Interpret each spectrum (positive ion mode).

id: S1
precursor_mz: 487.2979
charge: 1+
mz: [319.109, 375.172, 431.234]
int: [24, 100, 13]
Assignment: Likely formula C29H43O4P ([M+H]+, ion C29H44O4P+). Likely class: Organic phosphoric acids and derivatives. (p = 0.94). Retention time: 916 s.
Peaks:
  m/z 319.109 C17H20O4P+
  m/z 375.172 C21H28O4P+
  m/z 431.234 C25H36O4P+ loss of C4H8
Structure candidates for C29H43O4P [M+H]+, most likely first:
  CC(C)(C)c1cc2c(c(C(C)(C)C)c1)OP(=O)(O)Oc1c(cc(C(C)(C)C)cc1C(C)(C)C)C2 (48%)
  CC(C)(C)c1ccc2c(C(C)(C)C)c1Cc1c(C(C)(C)C)ccc(c1C(C)(C)C)OP(=O)(O)O2 (4%)
  COP1(=O)Oc2c(cc(C(C)(C)C)cc2C(C)(C)C)-c2cc(C(C)(C)C)cc(C(C)(C)C)c2O1 (4%)
  CC(C)(C)c1cc2c(c(C(C)(C)C)c1)Cc1c(cc(C(C)(C)C)cc1C(C)(C)C)OP(=O)(O)O2 (4%)
  not listed (40%)

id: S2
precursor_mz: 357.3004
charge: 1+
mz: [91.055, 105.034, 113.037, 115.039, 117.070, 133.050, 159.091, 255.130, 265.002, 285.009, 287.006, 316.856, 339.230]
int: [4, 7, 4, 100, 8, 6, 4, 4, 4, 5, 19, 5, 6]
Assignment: Likely formula C21H40O4 ([M+H]+, ion C21H41O4+). Likely class: Fatty Acyls. (p = 0.94). Retention time: 943 s.
Peaks:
  m/z 91.055 C7H7+
  m/z 105.034 C7H5O+
  m/z 115.039 C5H7O3+
  m/z 117.070 C9H9+
  m/z 133.050 C5H9O4+

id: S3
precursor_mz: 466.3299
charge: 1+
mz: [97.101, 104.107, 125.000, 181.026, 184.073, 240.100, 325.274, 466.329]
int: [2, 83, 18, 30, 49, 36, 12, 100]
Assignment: Likely formula C23H48NO6P ([M+H]+, ion C23H49NO6P+). Likely class: Glycerophospholipids. (p = 0.97). Retention time: 947 s.
Peaks:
  m/z 104.107 C5H14NO+
  m/z 125.000 C2H6O4P+
  m/z 181.026 C5H10O5P+
  m/z 184.073 C5H15NO4P+
  m/z 240.100 C8H19NO5P+
  m/z 325.274 C20H37O3+
  m/z 466.329 precursor

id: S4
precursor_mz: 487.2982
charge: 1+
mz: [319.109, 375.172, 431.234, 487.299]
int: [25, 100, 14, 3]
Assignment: Likely formula C29H43O4P ([M+H]+, ion C29H44O4P+). Likely class: Organic phosphoric acids and derivatives. (p = 0.94). Retention time: 987 s.
Peaks:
  m/z 319.109 C17H20O4P+
  m/z 375.172 C21H28O4P+
  m/z 431.234 C25H36O4P+ loss of C4H8
  m/z 487.299 precursor
Structure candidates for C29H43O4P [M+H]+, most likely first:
  CC(C)(C)c1cc2c(c(C(C)(C)C)c1)OP(=O)(O)Oc1c(cc(C(C)(C)C)cc1C(C)(C)C)C2 (48%)
  CC(C)(C)c1ccc2c(C(C)(C)C)c1Cc1c(C(C)(C)C)ccc(c1C(C)(C)C)OP(=O)(O)O2 (4%)
  COP1(=O)Oc2c(cc(C(C)(C)C)cc2C(C)(C)C)-c2cc(C(C)(C)C)cc(C(C)(C)C)c2O1 (4%)
  CC(C)(C)c1cc2c(c(C(C)(C)C)c1)Cc1c(cc(C(C)(C)C)cc1C(C)(C)C)OP(=O)(O)O2 (4%)
  not listed (40%)

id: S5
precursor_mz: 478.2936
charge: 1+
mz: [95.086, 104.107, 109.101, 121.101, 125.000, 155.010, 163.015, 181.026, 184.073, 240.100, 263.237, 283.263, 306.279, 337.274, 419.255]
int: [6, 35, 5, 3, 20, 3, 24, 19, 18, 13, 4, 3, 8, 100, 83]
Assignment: The ion is C23H45NO7P+. Likely class: Glycerophospholipids. (p = 1.00). Retention time: 995 s.
Peaks:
  m/z 95.086 C7H11+
  m/z 104.107 C5H14NO+
  m/z 109.101 C8H13+
  m/z 125.000 C2H6O4P+
  m/z 163.015 C5H8O4P+
  m/z 181.026 C5H10O5P+
  m/z 184.073 C5H15NO4P+
  m/z 240.100 C8H19NO5P+
  m/z 306.279 C20H36NO+
  m/z 337.274 C21H37O3+
  m/z 419.255 C21H40O6P+ loss of C2H5NO

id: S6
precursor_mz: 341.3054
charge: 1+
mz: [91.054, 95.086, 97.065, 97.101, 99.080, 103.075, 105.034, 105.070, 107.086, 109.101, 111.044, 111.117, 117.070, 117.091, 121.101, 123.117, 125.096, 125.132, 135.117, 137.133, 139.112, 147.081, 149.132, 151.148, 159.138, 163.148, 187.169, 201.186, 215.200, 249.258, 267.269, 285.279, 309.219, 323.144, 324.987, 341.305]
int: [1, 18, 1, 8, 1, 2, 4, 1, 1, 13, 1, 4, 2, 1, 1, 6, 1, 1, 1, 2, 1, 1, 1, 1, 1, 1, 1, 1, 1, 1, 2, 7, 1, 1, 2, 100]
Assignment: The ion is C21H41O3+. Likely class: Glycerolipids. (p = 1.00). Retention time: 997 s.
Peaks:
  m/z 91.054 C7H7+
  m/z 95.086 C7H11+
  m/z 97.101 C7H13+
  m/z 103.075 C5H11O2+
  m/z 109.101 C8H13+
  m/z 111.117 C8H15+
  m/z 117.070 C9H9+
  m/z 117.091 C6H13O2+
  m/z 121.101 C9H13+
  m/z 123.117 C9H15+
  m/z 135.117 C10H15+
  m/z 137.133 C10H17+
  m/z 139.112 C9H15O+
  m/z 151.148 C11H19+
  m/z 249.258 C18H33+ loss of C3H8O3
  m/z 267.269 C18H35O+ loss of C3H6O2
  m/z 285.279 C18H37O2+ loss of C3H4O
  m/z 341.305 precursor

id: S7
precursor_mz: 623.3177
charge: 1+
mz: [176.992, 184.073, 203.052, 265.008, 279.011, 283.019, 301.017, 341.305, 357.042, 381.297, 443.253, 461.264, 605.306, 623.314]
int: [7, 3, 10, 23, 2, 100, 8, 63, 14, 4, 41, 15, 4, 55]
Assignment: Lipid LPI 18:0 (C27H53O12P, [M+Na]+); chains and positions are not fixed. (p = 0.93). Retention time: 1004 s.
Peaks:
  m/z 176.992 C3H7NaO5P+
  m/z 203.052 C6H12NaO6+
  m/z 265.008 C6H11NaO8P+
  m/z 283.019 C6H13NaO9P+
  m/z 341.305 C21H41O3+
  m/z 381.297 C21H42NaO4+
  m/z 443.253 C21H41NaO6P+
  m/z 461.264 C21H43NaO7P+
  m/z 605.306 C27H51NaO11P+ loss of H2O
  m/z 623.314 precursor

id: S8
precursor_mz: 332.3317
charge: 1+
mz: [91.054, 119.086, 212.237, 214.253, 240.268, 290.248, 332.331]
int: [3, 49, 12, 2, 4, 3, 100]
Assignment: The ion is C23H42N+. Likely class: Benzene and substituted derivatives. (p = 1.00). Retention time: 1009 s.
Peaks:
  m/z 91.054 C7H7+
  m/z 119.086 C9H11+
  m/z 212.237 C14H30N+
  m/z 214.253 C14H32N+
  m/z 240.268 C16H34N+ loss of C7H8
  m/z 332.331 precursor

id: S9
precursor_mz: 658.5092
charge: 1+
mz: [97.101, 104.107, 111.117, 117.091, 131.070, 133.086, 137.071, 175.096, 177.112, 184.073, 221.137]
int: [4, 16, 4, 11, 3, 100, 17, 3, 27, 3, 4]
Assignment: Likely formula C33H68O11 ([M+NH4]+, ion C33H72NO11+). Likely class: Organooxygen compounds. (p = 0.94). Retention time: 1112 s.
Peaks:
  m/z 117.091 C6H13O2+
  m/z 133.086 C6H13O3+
  m/z 177.112 C8H17O4+
Structure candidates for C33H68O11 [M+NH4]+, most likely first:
  CC(C)CCCCCCCCCCOCCOCCOCCOCCOCCOCCOCCOCCOCCOCCO (24%)
  C13-Alcohol-10-ethoxylate, CCCCCCCCCCCCCOCCOCCOCCOCCOCCOCCOCCOCCOCCOCCO (20%)
  not listed (56%)

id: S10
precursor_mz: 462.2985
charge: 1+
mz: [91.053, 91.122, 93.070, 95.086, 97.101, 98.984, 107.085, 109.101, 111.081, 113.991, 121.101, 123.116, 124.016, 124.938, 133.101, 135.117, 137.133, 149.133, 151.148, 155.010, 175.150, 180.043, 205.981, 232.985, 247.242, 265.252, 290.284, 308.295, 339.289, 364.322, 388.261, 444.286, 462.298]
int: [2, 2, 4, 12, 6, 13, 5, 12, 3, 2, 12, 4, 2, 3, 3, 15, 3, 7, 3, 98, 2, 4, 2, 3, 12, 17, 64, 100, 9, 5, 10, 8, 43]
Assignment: Best ion formula, uncertain: C23H45NO6P+. This ion alone may not settle the call. (p = 0.74). Retention time: 1116 s.
Peaks:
  m/z 95.086 C7H11+
  m/z 97.101 C7H13+
  m/z 98.984 H4O4P+
  m/z 107.085 C8H11+
  m/z 109.101 C8H13+
  m/z 121.101 C9H13+
  m/z 123.116 C9H15+
  m/z 135.117 C10H15+
  m/z 149.133 C11H17+
  m/z 155.010 C3H8O5P+
  m/z 247.242 C18H31+
  m/z 265.252 C18H33O+
  m/z 290.284 C20H36N+
  m/z 308.295 C20H38NO+
  m/z 339.289 C21H39O3+
  m/z 364.322 C23H42NO2+ loss of H3PO4
  m/z 388.261 C20H39NO4P+ loss of C3H6O2
  m/z 444.286 C23H43NO5P+ loss of H2O
  m/z 462.298 precursor

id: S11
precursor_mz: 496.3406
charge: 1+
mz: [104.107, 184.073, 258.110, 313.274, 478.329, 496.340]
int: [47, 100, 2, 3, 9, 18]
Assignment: Level 3: LPC 16:0 | C24H50NO7P | [M+H]+. Retention time: 1154 s.
Peaks:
  m/z 104.107 C5H14NO+
  m/z 184.073 C5H15NO4P+
  m/z 478.329 C24H49NO6P+ loss of H2O
  m/z 496.340 precursor

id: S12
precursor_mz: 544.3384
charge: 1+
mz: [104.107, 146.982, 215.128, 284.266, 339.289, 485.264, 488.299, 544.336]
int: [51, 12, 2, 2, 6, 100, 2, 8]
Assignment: LPC 18:1, C26H52NO7P, [M+Na]+ (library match). Double-bond position and branching are not determined. Class: lysophosphatidylcholine. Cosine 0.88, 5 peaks. Retention time: 1156 s.
Peaks:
  m/z 104.107 C5H14NO+
  m/z 146.982 C2H5NaO4P+
  m/z 339.289 C21H39O3+
  m/z 485.264 C23H43NaO7P+ loss of C3H9N
  m/z 544.336 precursor

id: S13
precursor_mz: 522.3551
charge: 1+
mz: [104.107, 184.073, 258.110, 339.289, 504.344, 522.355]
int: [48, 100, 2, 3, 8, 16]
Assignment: Fragments are those of a lysophosphatidylcholine. Mass fits LPC 18:1, C26H52NO7P, as [M+H]+. Retention time: 1212 s.
Peaks:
  m/z 104.107 C5H14NO+
  m/z 184.073 C5H15NO4P+
  m/z 504.344 C26H51NO6P+ loss of H2O
  m/z 522.355 precursor

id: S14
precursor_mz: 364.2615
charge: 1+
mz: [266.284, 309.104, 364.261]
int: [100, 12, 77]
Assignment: The ion is C18H39NO4P+. (p = 0.92). Retention time: 1216 s.
Peaks:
  m/z 266.284 C18H36N+ loss of H3PO4
  m/z 364.261 precursor

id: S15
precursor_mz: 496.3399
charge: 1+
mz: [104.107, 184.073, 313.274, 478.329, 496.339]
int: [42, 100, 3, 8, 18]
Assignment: Fragments are those of a lysophosphatidylcholine. Mass fits LPC 16:0, C24H50NO7P, as [M+H]+. Retention time: 1218 s.
Peaks:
  m/z 104.107 C5H14NO+
  m/z 184.073 C5H15NO4P+
  m/z 478.329 C24H49NO6P+ loss of H2O
  m/z 496.339 precursor

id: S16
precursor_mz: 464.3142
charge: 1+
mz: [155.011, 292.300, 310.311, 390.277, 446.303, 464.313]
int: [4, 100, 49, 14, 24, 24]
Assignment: Lipid LPE O-18:2 (C23H46NO6P, [M+H]+); chains and positions are not fixed. (p = 0.95). Retention time: 1242 s.
Peaks:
  m/z 155.011 C3H8O5P+
  m/z 292.300 C20H38N+
  m/z 310.311 C20H40NO+
  m/z 390.277 C20H41NO4P+ loss of C3H6O2
  m/z 446.303 C23H45NO5P+ loss of H2O
  m/z 464.313 precursor

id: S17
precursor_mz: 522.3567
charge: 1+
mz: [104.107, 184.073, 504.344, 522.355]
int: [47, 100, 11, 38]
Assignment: [M+H]+ of LPC 18:1, C26H52NO7P (rule-based lipid annotation). Retention time: 1292 s.
Peaks:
  m/z 104.107 C5H14NO+
  m/z 184.073 C5H15NO4P+
  m/z 504.344 C26H51NO6P+ loss of H2O
  m/z 522.355 precursor

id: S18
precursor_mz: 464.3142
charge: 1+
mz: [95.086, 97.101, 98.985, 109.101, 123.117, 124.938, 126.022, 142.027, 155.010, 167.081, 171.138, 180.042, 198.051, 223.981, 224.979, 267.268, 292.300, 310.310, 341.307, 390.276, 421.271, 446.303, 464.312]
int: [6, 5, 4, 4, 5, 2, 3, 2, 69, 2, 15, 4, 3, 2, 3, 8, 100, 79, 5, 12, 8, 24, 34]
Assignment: C23H46NO6P, [M+H]+: LPE O-18:2 or an isomer (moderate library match). The chain is known only by its carbons and double bonds. (ether lysophosphatidylethanolamine). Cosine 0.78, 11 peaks. Retention time: 1374 s.
Peaks:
  m/z 95.086 C7H11+
  m/z 97.101 C7H13+
  m/z 98.985 H4O4P+
  m/z 109.101 C8H13+
  m/z 123.117 C9H15+
  m/z 142.027 C2H9NO4P+
  m/z 155.010 C3H8O5P+
  m/z 292.300 C20H38N+
  m/z 310.310 C20H40NO+
  m/z 390.276 C20H41NO4P+ loss of C3H6O2
  m/z 446.303 C23H45NO5P+ loss of H2O
  m/z 464.312 precursor

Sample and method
Organism or sample type: Homo sapiens
Acquired on: LTQ Orbitrap Velos
This injection: method: lipidomics LC-MS/MS, positive mode, C18 column, LTQ Orbitrap Velos; material: cultured lung cells, lipid extract; extract: MPLEx chloroform/methanol, organic phase (lipids); strain: Calu-3; treatment: mock infection; time: 36 h
Data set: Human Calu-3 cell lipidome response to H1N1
Keywords: omics, lipidomics, H7N9
